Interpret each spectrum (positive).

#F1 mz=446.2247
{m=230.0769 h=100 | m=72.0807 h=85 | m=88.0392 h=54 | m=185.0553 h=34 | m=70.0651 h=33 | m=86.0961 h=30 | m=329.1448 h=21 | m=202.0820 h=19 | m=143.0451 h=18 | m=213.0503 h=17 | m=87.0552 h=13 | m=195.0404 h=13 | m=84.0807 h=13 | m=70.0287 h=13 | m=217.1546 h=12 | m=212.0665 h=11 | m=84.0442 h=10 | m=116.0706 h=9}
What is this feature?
C18H32N5O8+; most likely C18H31N5O8 as [M+H]+. No structure assigned. Retention 3.2 min.
Structure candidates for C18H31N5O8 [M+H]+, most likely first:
CC(C)C(NC(=O)C(NC(=O)C(CC(N)=O)NC(=O)C(N)CC(=O)O)C(C)C)C(=O)O (in silico) 0.18
not listed 0.82
Peak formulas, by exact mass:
m/z 329.1448 C13H21N4O6+
m/z 230.0769 C8H12N3O5+
m/z 217.1546 C10H21N2O3+
m/z 213.0503 C8H9N2O5+
m/z 212.0665 C8H10N3O4+
m/z 202.0820 C7H12N3O4+
m/z 195.0404 C8H7N2O4+
m/z 185.0553 C7H9N2O4+
m/z 143.0451 C5H7N2O3+
m/z 116.0706 C5H10NO2+
m/z 88.0392 C3H6NO2+
m/z 87.0552 C3H7N2O+
m/z 86.0961 C5H12N+
m/z 84.0807 C5H10N+
m/z 84.0442 C4H6NO+
m/z 72.0807 C4H10N+
m/z 70.0651 C4H8N+
m/z 70.0287 C3H4NO+

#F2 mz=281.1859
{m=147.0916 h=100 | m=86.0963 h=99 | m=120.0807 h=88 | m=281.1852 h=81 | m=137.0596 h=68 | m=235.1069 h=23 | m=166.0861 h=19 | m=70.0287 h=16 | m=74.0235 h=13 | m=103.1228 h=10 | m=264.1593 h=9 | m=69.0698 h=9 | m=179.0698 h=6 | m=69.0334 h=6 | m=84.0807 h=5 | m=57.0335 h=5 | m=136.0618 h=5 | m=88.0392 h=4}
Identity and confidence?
C15H25N2O3+; most likely C15H24N2O3 as [M+H]+. No structure assigned. Retention 3.3 min.
Structure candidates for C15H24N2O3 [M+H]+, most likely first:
COc1cc(CCC(=O)NCCCCCN)ccc1O (in silico) 0.15
not listed 0.85
Peak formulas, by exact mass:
m/z 281.1852 C15H25N2O3+ (precursor)
m/z 264.1593 C15H22NO3+ (NH3 lost)
m/z 179.0698 C10H11O3+
m/z 166.0861 C9H12NO2+
m/z 147.0916 C9H11N2+
m/z 137.0596 C8H9O2+
m/z 120.0807 C8H10N+
m/z 103.1228 C5H15N2+
m/z 88.0392 C3H6NO2+
m/z 86.0963 C5H12N+
m/z 84.0807 C5H10N+
m/z 74.0235 C2H4NO2+
m/z 70.0287 C3H4NO+
m/z 69.0698 C5H9+
m/z 69.0334 C4H5O+
m/z 57.0335 C3H5O+

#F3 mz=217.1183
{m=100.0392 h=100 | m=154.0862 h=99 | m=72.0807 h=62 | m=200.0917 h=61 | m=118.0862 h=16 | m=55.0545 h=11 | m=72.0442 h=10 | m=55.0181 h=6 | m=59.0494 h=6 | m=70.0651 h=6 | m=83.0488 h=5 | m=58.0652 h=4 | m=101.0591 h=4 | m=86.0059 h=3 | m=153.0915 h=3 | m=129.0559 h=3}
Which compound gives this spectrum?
C9H17N2O4+; most likely C9H16N2O4 as [M+H]+. No structure assigned. Retention 2.9 min.
Peak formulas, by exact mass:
m/z 200.0917 C9H14NO4+ (NH3 lost)
m/z 154.0862 C8H12NO2+ (CH5NO2 lost)
m/z 118.0862 C5H12NO2+ (C4H5NO2 lost)
m/z 100.0392 C4H6NO2+
m/z 83.0488 C5H7O+
m/z 72.0807 C4H10N+
m/z 72.0442 C3H6NO+
m/z 70.0651 C4H8N+
m/z 59.0494 C3H7O+
m/z 55.0545 C4H7+
m/z 55.0181 C3H3O+

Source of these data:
Species: Mus musculus
Mass spectrometer: Q Exactive
Study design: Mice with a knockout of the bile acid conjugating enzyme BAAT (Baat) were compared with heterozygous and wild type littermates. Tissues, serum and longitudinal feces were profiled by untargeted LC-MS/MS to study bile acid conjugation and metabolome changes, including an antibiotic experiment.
Genotype: Baat knockout
Extract: 70% methanol
Material: feces
Dataset: BAAT knockout mouse metabolome
Accession: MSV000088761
